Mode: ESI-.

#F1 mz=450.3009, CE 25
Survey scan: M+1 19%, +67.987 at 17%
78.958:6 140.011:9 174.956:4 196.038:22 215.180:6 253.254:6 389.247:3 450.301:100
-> Ion formula C22H45NO6P-; adduct and structure open. Likely class: Glycerophospholipids. It comes off at 166 s.
Peak formulas, by exact mass: m/z 450.301 C22H45NO6P- (precursor); m/z 389.247 C20H38O5P-; m/z 253.254 C17H33O-; m/z 196.038 C5H11NO5P-; m/z 140.011 C2H7NO4P-

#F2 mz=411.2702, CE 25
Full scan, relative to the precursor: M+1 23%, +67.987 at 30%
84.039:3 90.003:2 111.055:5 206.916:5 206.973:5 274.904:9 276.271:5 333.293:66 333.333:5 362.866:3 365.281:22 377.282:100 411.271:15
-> Likely formula C22H40N2O3S ([M-H]-, ion C22H39N2O3S-). It comes off at 167 s.
Peak formulas, by exact mass: m/z 411.271 C22H39N2O3S- (precursor); m/z 377.282 C22H37N2O3-; m/z 365.281 C21H37N2O3-; m/z 333.293 C21H37N2O-; m/z 276.271 C19H34N-

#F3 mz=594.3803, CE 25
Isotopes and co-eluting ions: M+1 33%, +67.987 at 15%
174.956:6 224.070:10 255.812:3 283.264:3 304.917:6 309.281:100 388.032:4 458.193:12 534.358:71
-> Lipid: LPC 20:1 (C28H56NO7P, [M+HCOO]-). It comes off at 170 s.
Peak formulas, by exact mass: m/z 534.358 C27H53NO7P-; m/z 309.281 C20H37O2-; m/z 224.070 C7H15NO5P-

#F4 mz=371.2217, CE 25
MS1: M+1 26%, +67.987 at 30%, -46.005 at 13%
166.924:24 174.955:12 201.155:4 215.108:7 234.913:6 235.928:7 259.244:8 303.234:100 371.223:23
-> Ion formula C21H32NaO4-; adduct and structure open. Likely class: Fatty Acyls. This ion alone may not settle the call. It comes off at 184 s.
Peak formulas, by exact mass: m/z 371.223 C21H32NaO4- (precursor); m/z 303.234 C20H31O2-; m/z 259.244 C19H31-; m/z 215.108 C14H15O2-

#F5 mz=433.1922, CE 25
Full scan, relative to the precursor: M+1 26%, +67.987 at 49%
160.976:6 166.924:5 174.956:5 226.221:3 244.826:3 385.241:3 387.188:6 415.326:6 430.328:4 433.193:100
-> Unassigned. It comes off at 184 s.

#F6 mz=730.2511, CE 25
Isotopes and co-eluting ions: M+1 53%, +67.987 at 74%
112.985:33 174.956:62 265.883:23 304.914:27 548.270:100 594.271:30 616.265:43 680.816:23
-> Unknown. It comes off at 199 s.

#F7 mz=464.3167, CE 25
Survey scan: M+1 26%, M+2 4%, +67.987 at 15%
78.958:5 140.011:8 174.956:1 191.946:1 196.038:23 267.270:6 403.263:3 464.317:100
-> Ion formula C23H47NO6P-; adduct and structure open. Likely class: Glycerophospholipids. It comes off at 200 s.
Peak formulas, by exact mass: m/z 464.317 C23H47NO6P- (precursor); m/z 403.263 C21H40O5P-; m/z 267.270 C18H35O-; m/z 196.038 C5H11NO5P-; m/z 140.011 C2H7NO4P-

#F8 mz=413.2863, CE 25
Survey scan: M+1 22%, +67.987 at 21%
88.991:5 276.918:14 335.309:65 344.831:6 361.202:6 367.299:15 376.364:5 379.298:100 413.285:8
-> Likely formula C22H42N2O3S ([M-H]-, ion C22H41N2O3S-). Likely class: Carboxylic acids and derivatives. It comes off at 237 s.
Peak formulas, by exact mass: m/z 413.285 C22H41N2O3S- (precursor); m/z 379.298 C22H39N2O3-; m/z 367.299 C21H39N2O3-

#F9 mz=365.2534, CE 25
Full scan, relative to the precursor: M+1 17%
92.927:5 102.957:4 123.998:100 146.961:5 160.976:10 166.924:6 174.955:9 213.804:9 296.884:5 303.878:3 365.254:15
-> Unassigned. It comes off at 238 s.

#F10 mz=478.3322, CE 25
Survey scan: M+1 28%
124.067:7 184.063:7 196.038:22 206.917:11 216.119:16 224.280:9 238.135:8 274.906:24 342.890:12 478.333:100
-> Unknown. It comes off at 242 s.

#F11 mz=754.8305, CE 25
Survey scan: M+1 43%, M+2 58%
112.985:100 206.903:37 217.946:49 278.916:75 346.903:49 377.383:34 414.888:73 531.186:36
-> No annotation. It comes off at 243 s.

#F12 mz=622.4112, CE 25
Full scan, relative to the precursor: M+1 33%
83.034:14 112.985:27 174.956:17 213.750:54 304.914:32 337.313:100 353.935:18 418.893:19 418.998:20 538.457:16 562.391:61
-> Lipid: LPC 22:1 (C30H60NO7P, [M+HCOO]-). It comes off at 243 s.
Peak formulas, by exact mass: m/z 562.391 C29H57NO7P-; m/z 337.313 C22H41O2-

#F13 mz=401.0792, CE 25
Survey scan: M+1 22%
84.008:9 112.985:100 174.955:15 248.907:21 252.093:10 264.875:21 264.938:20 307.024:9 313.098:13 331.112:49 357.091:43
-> Unassigned. It comes off at 251 s.

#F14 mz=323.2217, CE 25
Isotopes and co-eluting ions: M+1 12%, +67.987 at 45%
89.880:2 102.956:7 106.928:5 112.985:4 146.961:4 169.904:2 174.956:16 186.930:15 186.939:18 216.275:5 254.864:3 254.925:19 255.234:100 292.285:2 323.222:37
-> Ion formula C17H32NaO4-; adduct and structure open. This ion alone may not settle the call. It comes off at 256 s.
Peak formulas, by exact mass: m/z 323.222 C17H32NaO4- (precursor); m/z 255.234 C16H31O2-; m/z 112.985 C2H2NaO4-

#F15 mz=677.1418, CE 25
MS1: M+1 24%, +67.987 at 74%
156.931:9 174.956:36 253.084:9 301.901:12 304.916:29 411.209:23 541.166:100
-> No confident match or formula. It comes off at 272 s.

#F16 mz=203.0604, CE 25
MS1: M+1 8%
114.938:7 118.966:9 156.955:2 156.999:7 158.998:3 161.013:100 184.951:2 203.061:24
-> No confident match or formula. It comes off at 302 s.

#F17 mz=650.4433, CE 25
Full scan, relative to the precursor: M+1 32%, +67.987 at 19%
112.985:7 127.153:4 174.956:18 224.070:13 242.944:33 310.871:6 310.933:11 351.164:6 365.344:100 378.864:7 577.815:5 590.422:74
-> Lipid: LPC 24:1 (C32H64NO7P, [M+HCOO]-). It comes off at 359 s.
Peak formulas, by exact mass: m/z 590.422 C31H61NO7P-; m/z 365.344 C24H45O2-; m/z 224.070 C7H15NO5P-

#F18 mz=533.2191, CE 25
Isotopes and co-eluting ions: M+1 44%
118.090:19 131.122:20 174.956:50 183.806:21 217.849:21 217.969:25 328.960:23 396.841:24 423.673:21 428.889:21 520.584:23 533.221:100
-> Not annotated. It comes off at 363 s.

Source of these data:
Organism or sample type: Homo sapiens
Mass spectrometer: ABI Sciex 6600 TripleTOF
Study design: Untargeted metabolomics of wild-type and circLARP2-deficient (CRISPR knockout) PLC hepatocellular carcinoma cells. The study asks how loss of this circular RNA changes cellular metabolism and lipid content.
Sample: strain: PLC/PRF/5 (PLC) hepatocellular carcinoma cell line; material: Cultured cells; genotype: wild type; chromatography: HILIC; ACQUITY UPLC BEH Amide (100 x 2.1mm,1.7um)
Study: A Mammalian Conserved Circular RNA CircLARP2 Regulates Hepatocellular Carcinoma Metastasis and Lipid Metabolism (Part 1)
